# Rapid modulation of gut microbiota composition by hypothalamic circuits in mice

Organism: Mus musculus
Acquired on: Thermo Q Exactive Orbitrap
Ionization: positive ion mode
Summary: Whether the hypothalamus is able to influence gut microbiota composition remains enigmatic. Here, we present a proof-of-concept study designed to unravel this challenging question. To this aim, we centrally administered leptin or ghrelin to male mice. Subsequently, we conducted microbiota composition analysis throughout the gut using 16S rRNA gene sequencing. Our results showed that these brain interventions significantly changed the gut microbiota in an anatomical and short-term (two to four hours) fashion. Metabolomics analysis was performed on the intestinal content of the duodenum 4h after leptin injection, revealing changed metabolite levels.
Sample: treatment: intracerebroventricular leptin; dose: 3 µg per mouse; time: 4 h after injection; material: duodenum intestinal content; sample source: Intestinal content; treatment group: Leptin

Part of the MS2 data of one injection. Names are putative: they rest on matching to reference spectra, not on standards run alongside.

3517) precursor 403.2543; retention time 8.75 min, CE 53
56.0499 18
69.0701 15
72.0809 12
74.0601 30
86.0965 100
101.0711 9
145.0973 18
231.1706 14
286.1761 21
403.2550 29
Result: Likely formula C18H34N4O6 ([M+H]+, ion C18H35N4O6+). (p = 0.92).
Structure candidates for C18H34N4O6 [M+H]+, most likely first: CCC(C)C(NC(=O)C(C)NC(=O)C(N)C(C)O)C(=O)NC(C(=O)O)C(C)C (in silico), p=15%; none of these, p=85%
Fragment ions: 56.0499 = C3H6N+; 69.0701 = C5H9+; 72.0809 = C4H10N+; 74.0601 = C3H8NO+; 86.0965 = C5H12N+; 101.0711 = C4H9N2O+; 145.0973 = C6H13N2O2+; 231.1706 = C11H23N2O3+; 286.1761 = C13H24N3O4+; 403.2550 = C18H35N4O6+ (precursor)

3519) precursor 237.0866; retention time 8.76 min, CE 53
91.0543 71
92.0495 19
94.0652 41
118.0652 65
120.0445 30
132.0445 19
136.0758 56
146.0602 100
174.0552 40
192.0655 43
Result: C11H12N2O4, [M+H]+: Formylkynurenine or an isomer (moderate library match). NC(CC(=O)c1ccccc1NC=O)C(=O)O. Compound class: Organic oxygen compounds / Organooxygen compounds.
Fragment ions: 91.0543 = C7H7+; 94.0652 = C6H8N+; 118.0652 = C8H8N+; 120.0445 = C7H6NO+; 132.0445 = C8H6NO+; 136.0758 = C8H10NO+; 146.0602 = C9H8NO+; 174.0552 = C10H8NO2+; 192.0655 = C10H10NO3+

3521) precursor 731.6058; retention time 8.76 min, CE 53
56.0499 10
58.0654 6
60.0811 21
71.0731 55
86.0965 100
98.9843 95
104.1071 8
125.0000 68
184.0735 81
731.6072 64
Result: Lipid: SM 36:1;O2 (C41H83N2O6P, [M+H]+).
Fragment ions: 56.0499 = C3H6N+; 58.0654 = C3H8N+; 60.0811 = C3H10N+; 86.0965 = C5H12N+; 98.9843 = H4O4P+; 104.1071 = C5H14NO+; 125.0000 = C2H6O4P+; 184.0735 = C5H15NO4P+; 731.6072 = C41H84N2O6P+ (precursor)

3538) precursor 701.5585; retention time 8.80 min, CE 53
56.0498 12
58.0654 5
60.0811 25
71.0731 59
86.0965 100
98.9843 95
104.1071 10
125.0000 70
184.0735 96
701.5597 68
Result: [M+H]+ of SM 34:2;O2, C39H77N2O6P (rule-based lipid annotation).
Fragment ions: 56.0498 = C3H6N+; 58.0654 = C3H8N+; 60.0811 = C3H10N+; 86.0965 = C5H12N+; 98.9843 = H4O4P+; 104.1071 = C5H14NO+; 125.0000 = C2H6O4P+; 184.0735 = C5H15NO4P+; 701.5597 = C39H78N2O6P+ (precursor)

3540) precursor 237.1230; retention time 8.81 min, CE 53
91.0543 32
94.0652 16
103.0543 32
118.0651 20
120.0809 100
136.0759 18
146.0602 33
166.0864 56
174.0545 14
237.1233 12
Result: Likely formula C12H16N2O3 ([M+H]+, ion C12H17N2O3+). Likely class: Carboxylic acids and derivatives. (p = 0.99).
Fragment ions: 91.0543 = C7H7+; 94.0652 = C6H8N+; 103.0543 = C8H7+; 118.0651 = C8H8N+; 120.0809 = C8H10N+; 136.0759 = C8H10NO+; 146.0602 = C9H8NO+; 166.0864 = C9H12NO2+; 174.0545 = C10H8NO2+; 237.1233 = C12H17N2O3+ (precursor)

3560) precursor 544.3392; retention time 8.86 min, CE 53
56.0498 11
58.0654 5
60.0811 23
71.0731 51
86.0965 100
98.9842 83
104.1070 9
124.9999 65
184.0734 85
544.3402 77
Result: Lipid: LPC 20:4 (C28H50NO7P, [M+H]+). The chain is known only by its carbons and double bonds.
Fragment ions: 56.0498 = C3H6N+; 58.0654 = C3H8N+; 60.0811 = C3H10N+; 86.0965 = C5H12N+; 98.9842 = H4O4P+; 104.1070 = C5H14NO+; 124.9999 = C2H6O4P+; 184.0734 = C5H15NO4P+; 544.3402 = C28H51NO7P+ (precursor)

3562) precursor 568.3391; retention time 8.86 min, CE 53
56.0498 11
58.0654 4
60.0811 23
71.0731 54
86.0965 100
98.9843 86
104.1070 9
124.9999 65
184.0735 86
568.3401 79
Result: Fragments are those of a lysophosphatidylcholine. Mass fits LPC 22:6, C30H50NO7P, as [M+H]+.
Fragment ions: 56.0498 = C3H6N+; 58.0654 = C3H8N+; 60.0811 = C3H10N+; 86.0965 = C5H12N+; 98.9843 = H4O4P+; 104.1070 = C5H14NO+; 124.9999 = C2H6O4P+; 184.0735 = C5H15NO4P+; 568.3401 = C30H51NO7P+ (precursor)

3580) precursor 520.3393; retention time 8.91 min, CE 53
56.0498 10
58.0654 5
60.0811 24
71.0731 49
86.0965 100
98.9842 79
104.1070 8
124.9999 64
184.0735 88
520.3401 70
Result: lysophosphatidylcholine; LPC 18:2; C26H50NO7P; [M+H]+.
Fragment ions: 56.0498 = C3H6N+; 58.0654 = C3H8N+; 60.0811 = C3H10N+; 86.0965 = C5H12N+; 98.9842 = H4O4P+; 104.1070 = C5H14NO+; 124.9999 = C2H6O4P+; 184.0735 = C5H15NO4P+; 520.3401 = C26H51NO7P+ (precursor)

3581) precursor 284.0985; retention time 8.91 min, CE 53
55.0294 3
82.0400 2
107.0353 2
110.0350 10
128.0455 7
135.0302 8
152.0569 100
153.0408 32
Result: Likely formula C10H13N5O5 ([M+H]+, ion C10H14N5O5+). Likely class: Purine nucleosides. (p = 1.00).
Structure candidates for C10H13N5O5 [M+H]+, most likely first: Guanosine, Nc1nc2c(ncn2C2OC(CO)C(O)C2O)c(=O)[nH]1, p=43%; none of these, p=57%
Fragment ions: 110.0350 = C4H4N3O+; 128.0455 = C4H6N3O2+; 135.0302 = C5H3N4O+; 152.0569 = C5H6N5O+; 153.0408 = C5H5N4O2+

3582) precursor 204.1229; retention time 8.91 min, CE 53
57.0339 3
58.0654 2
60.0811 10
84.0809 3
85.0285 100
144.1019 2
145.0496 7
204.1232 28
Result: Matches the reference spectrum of Acetylcarnitine. Formula C9H17NO4, ion [M+H]+, structure C(C(=O)[O-])C(C[N+](C)(C)C)OC(C)=O. Belongs to Lipids and lipid-like molecules / Fatty Acyls.
Fragment ions: 57.0339 = C3H5O+; 58.0654 = C3H8N+ dimethyliminium; 60.0811 = C3H10N+ protonated trimethylamine; 84.0809 = C5H10N+; 85.0285 = C4H5O2+ acylcarnitine marker; 144.1019 = C7H14NO2+; 145.0496 = C6H9O4+; 204.1232 = C9H18NO4+ (precursor)

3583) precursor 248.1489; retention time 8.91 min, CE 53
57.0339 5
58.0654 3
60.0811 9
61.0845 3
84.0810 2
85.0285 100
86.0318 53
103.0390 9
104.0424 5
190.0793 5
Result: acylcarnitine; CAR 4:0;O; C11H21NO5; [M+H]+.
Fragment ions: 57.0339 = C3H5O+; 60.0811 = C3H10N+; 85.0285 = C4H5O2+; 103.0390 = C4H7O3+

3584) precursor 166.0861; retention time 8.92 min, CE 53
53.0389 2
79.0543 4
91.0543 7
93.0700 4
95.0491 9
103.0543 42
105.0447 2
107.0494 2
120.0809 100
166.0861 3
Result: C9H11NO2, seen as [M+H]+. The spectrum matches Phenylalanine, NC(Cc1ccccc1)C(=O)O (MSI level 2). (Carboxylic acids and derivatives).
Fragment ions: 53.0389 = C4H5+; 79.0543 = C6H7+; 91.0543 = C7H7+ benzyl/tropylium; 93.0700 = C7H9+; 95.0491 = C6H7O+; 103.0543 = C8H7+; 107.0494 = C7H7O+; 120.0809 = C8H10N+ phenylalanine immonium; 166.0861 = C9H12NO2+ (precursor)
